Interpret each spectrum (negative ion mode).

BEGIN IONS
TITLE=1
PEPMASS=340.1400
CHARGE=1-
170.1185 999 C9H16NO2-
340.1403 382 C16H22NO7- precursor
296.1503 120 C15H22NO5- loss of CO2
214.1085 99 C10H16NO4-
130.0873 95 C6H12NO2-
234.1489 47
196.0980 46 C10H14NO3-
252.1607 38
278.1400 37
END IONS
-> Tentative composition C16H22NO7-. (p = 0.73). CE 27.5.

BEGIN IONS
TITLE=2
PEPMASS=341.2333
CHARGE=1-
99.0815 999 C6H11O-
341.2334 632 C19H33O5- precursor
181.1233 245 C11H17O2-
209.1187 67 C12H17O3-
241.1446 63 C13H21O4-
163.1128 48 C11H15O-
END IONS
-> Likely formula C19H34O5 ([M-H]-, ion C19H33O5-). (p = 0.97). CE 27.5.
Ranked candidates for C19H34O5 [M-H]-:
1-O-(1-hydroxyhexyl) 12-O-methyl dodec-3-enedioate, CCCCCC(O)OC(=O)CC=CCCCCCCCC(=O)OC (31%)
CCCCCCOCC1C2CCC(O2)C1CCCCOCC(=O)O (5%)
CCCCCC(O)CC(=O)C1OC1CCCCCCCC(=O)OC (3%)
not listed (61%)

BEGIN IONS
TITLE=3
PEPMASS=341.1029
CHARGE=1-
267.0662 999 C16H11O4- loss of C3H6O2
341.1029 740 C19H17O6- precursor
282.0898 180 C17H14O4-•
326.0797 162 C18H14O6-•
239.0706 156
309.0768 155 C18H13O5- loss of CH4O
311.0555 113
294.0533 108 C17H10O5-•
249.0545 104
297.1131 94 C18H17O4- loss of CO2
121.0291 57 C7H5O2-
265.0507 54 C16H9O4- loss of C3H8O2
281.0824 48 C17H13O4- loss of C2H4O2
266.0578 44
223.0766 40 C15H11O2-
END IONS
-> Composition C19H17O6-; not identified further. Likely class: Stilbenes. (p = 1.00). CE 27.5.

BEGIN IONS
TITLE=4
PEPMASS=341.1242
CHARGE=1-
137.0244 999 C7H5O3-
93.0345 525 C6H5O-
137.0607 500 C8H9O2-
136.0529 316 C8H8O2-•
59.0139 55 C2H3O2-
71.0136 30
341.1233 29 C16H21O8- precursor
121.0294 28
END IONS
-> Likely formula C16H22O8 ([M-H]-, ion C16H21O8-). (p = 0.94). CE 27.5.

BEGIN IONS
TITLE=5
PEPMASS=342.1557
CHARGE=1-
342.1556 999 C16H24NO7- precursor
99.0086 857 C4H3O3-
83.0502 784 C5H7O-
188.0925 396 C8H14NO4-
214.1085 363 C10H16NO4-
145.0504 244 C6H9O4-
59.0138 224 C2H3O2-
101.0607 191 C5H9O2-
129.0559 155 C6H9O3-
142.0868 155 C7H12NO2-
86.0245 130 C3H4NO2-
111.0450 105 C6H7O2-
85.0656 49 C5H9O-
127.0400 47 C6H7O3-
242.1395 46 C12H20NO4-
81.0343 44 C5H5O-
144.1026 44 C7H14NO2-
85.0291 35 C4H5O2-
END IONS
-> Likely formula C16H25NO7 ([M-H]-, ion C16H24NO7-). (p = 0.95). CE 27.5.

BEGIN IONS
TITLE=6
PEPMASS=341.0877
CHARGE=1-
137.0243 999 C7H5O3-
93.0344 548 C6H5O-
135.0451 488 C8H7O2-
179.0349 428 C9H7O4-
341.0873 175 C15H17O9- precursor
161.0246 102 C9H5O3-
59.0137 49 C2H3O2-
END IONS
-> Likely formula C15H18O9 ([M-H]-, ion C15H17O9-). (p = 0.96). CE 27.5.

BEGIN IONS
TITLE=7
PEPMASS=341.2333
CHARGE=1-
341.2338 999 C19H33O5- precursor
171.1023 874 C9H15O3-
137.0974 574 C9H13O-
99.0815 331 C6H11O-
125.0970 109 C8H13O-
168.1770 69
129.0918 66 C7H13O2-
59.0138 58 C2H3O2-
141.0907 57
324.7633 55
177.2176 54
237.2667 48
71.0143 44 C3H3O2-
END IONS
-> Likely formula C19H34O5 ([M-H]-, ion C19H33O5-). Likely class: Fatty Acyls. (p = 0.91). CE 27.5.

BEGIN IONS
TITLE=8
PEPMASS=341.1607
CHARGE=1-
223.1337 999 C13H19O3-
341.1597 465 C17H25O7- precursor
326.1158 230
59.0137 164 C2H3O2-
267.1253 103 C14H19O5- loss of C3H6O2
209.1172 64
179.1434 61
83.0502 60 C5H7O-
252.1151 58
205.1231 50 C13H17O2-
89.0244 41 C3H5O3-
71.0504 37
161.0252 37
187.1147 36
95.0501 35
151.1128 33
185.1181 33
74.0821 30
END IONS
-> Composition C17H25O7-; not identified further. (p = 0.99). CE 27.5.

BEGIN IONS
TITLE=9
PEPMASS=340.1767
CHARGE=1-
130.0872 999 C6H12NO2-
172.0979 689 C8H14NO3-
340.1764 107 C17H26NO6- precursor
128.1078 36
322.1664 33
98.1275 20
END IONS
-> Composition C17H26NO6-; not identified further. (p = 0.92). CE 27.5.

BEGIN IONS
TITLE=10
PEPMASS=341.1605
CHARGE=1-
341.1610 999 C17H25O7- precursor
193.0869 713 C11H13O3-
149.0607 704 C9H9O2-
69.0345 410 C4H5O-
59.0138 314 C2H3O2-
85.0293 302 C4H5O2-
175.0763 228 C11H11O2-
93.0345 179 C6H5O-
137.0244 108 C7H5O3-
89.0243 64 C3H5O3-
111.0444 59 C6H7O2-
71.0135 33 C3H3O2-
102.9857 30
161.0247 29 C9H5O3-
118.9052 17
119.8413 16
END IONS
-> Composition C17H25O7-; not identified further. (p = 0.99). CE 27.5.

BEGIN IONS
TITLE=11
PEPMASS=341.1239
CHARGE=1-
341.1246 999 C16H21O8- precursor
281.1030 286 C14H17O6- loss of C2H4O2
87.0085 185 C3H3O3-
59.0138 177 C2H3O2-
191.1079 145 C12H15O2-
217.1238 105 C14H17O2-
219.1018 98
323.1131 97 C16H19O7- loss of H2O
137.0245 87 C7H5O3-
193.0867 86 C11H13O3-
261.1136 82 C15H17O4- loss of CH4O4
149.0609 74 C9H9O2-
123.0450 72 C7H7O2-
69.0344 68 C4H5O-
165.0924 68 C10H13O2-
263.0929 64 C14H15O5- loss of C2H6O3
89.0244 63 C3H5O3-
97.0658 63 C6H9O-
END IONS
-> Composition C16H21O8-; not identified further. (p = 0.94). CE 27.5.

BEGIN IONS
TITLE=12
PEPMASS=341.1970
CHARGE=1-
169.1233 999 C10H17O2-
213.1135 303 C11H17O4-
145.0868 268 C7H13O3-
341.1967 172 C18H29O6- precursor
59.0137 97 C2H3O2-
151.1129 83 C10H15O-
81.1168 41
272.2230 39
50.9854 38
85.0292 38
END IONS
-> Composition C18H29O6-; not identified further. (p = 0.99). CE 27.5.

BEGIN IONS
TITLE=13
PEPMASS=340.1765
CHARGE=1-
130.0873 999 C6H12NO2-
340.1765 362 C17H26NO6- precursor
208.0982 54 C11H14NO3-
298.2108 39
322.1649 21
END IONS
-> Likely formula C17H27NO6 ([M-H]-, ion C17H26NO6-). (p = 0.79). CE 27.5.

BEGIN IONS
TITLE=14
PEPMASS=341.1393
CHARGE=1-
311.0926 999 C18H15O5- loss of C2H6
341.1393 659 C20H21O5- precursor
326.1157 310 C19H18O5-•
283.0978 220 C17H15O4- loss of C3H6O
255.1026 66 C16H15O3- loss of C4H6O2
171.1029 57 C9H15O3-
111.0449 54 C6H7O2-
295.0973 46 C18H15O4- loss of C2H6O
269.0445 39
151.0760 22
279.0325 20
END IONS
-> Likely formula C20H22O5 ([M-H]-, ion C20H21O5-). (p = 0.96). CE 27.5.

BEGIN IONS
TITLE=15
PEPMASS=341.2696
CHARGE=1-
341.2696 999 C20H37O4- precursor
185.1181 410 C10H17O3-
155.1438 104 C10H19O-
199.1343 82 C11H19O3-
305.2472 76
323.2585 66
215.1289 57 C11H19O4-
169.1239 53 C10H17O2-
141.1287 28 C9H17O-
57.0344 17 C3H5O-
181.1237 16
153.1277 14
339.2535 12
59.0137 10
END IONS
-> Composition C20H37O4-; not identified further. (p = 1.00). CE 27.5.

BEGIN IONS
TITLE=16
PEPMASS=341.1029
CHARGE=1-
237.0920 999 C16H13O2-
299.0922 379 C17H15O5- loss of C2H2O
281.0821 236 C17H13O4- loss of C2H4O2
253.0872 156 C16H13O3- loss of C3H4O3
93.0344 142 C6H5O-
59.0138 94 C2H3O2-
72.9929 58 C2HO3-
341.1020 57 C19H17O6- precursor
219.0815 30
263.0699 29
END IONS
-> Composition C19H17O6-; not identified further. (p = 0.99). CE 27.5.

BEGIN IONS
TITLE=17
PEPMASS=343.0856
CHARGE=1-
102.9858 999 C3H3O2S-
213.0594 113 C10H13O3S-
149.0608 104 C9H9O2-
58.9960 96 C2H3S-
163.0070 81 C5H7O4S-
120.9962 78 C3H5O3S-
59.0137 49 C2H3O2-
END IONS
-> Level 4: C15H20O7S | [M-H]-. CE 27.5.

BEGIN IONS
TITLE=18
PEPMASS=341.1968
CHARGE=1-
341.1963 999 C18H29O6- precursor
59.0137 475 C2H3O2-
89.0245 297 C3H5O3-
323.1862 268 C18H27O5- loss of H2O
161.0243 214 C9H5O3-
71.0137 188 C3H3O2-
223.1329 178
127.0761 160 C7H11O2-
209.1186 152 C12H17O3-
213.1124 89
225.1134 87 C12H17O4-
119.0346 86 C4H7O4-
201.1130 83 C10H17O4-
113.0241 80 C5H5O3-
83.0502 78 C5H7O-
155.1076 78 C9H15O2-
101.0242 75 C4H5O3-
85.0294 70 C4H5O2-
END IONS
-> Composition C18H29O6-; not identified further. (p = 0.98). CE 27.5.

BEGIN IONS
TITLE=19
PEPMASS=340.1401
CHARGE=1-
340.1403 999 C16H22NO7- precursor
88.0403 436 C3H6NO2-
115.0036 312 C4H3O4-
224.1295 213 C12H18NO3-
181.1233 177 C11H17O2-
71.0138 170 C3H3O2-
72.0454 160 C3H6NO-
322.1301 92 C16H20NO6- loss of H2O
225.1134 88 C12H17O4-
130.0870 61 C6H12NO2-
163.1129 58 C11H15O-
180.1397 29 C11H18NO-
132.0300 24 C4H6NO4-
252.1601 23 C14H22NO3- loss of C2O4
206.1185 18 C12H16NO2-
234.1472 17
128.8898 15
278.1394 15
END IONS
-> Likely formula C16H23NO7 ([M-H]-, ion C16H22NO7-). Likely class: Carboxylic acids and derivatives. (p = 1.00). CE 27.5.

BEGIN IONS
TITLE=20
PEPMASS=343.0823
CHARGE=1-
210.0684 999 C14H10O2-•
343.0820 805 C18H15O7- precursor
254.0584 524 C15H10O4-•
313.0715 430 C17H13O6- loss of CH2O
269.0815 200 C16H13O4- loss of C2H2O3
209.0610 180 C14H9O2-
182.0735 158 C13H10O-•
211.0768 118 C14H11O2-
237.0556 106 C15H9O3-
225.0553 83 C14H9O3-
148.0530 52
281.0825 48 C17H13O4- loss of CH2O3
59.0138 47 C2H3O2-
239.0712 47 C15H11O3-
299.1275 44
109.0295 39
225.0921 38
181.0647 37
END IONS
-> Likely formula C18H16O7 ([M-H]-, ion C18H15O7-). (p = 0.99). CE 27.5.

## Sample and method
Source given for the study: Selaginella moellendorffii
Acquired on: Q Exactive
Dataset: Reference metabolome of Selaginella moellendorffii, several tissues, redundant spectra removed
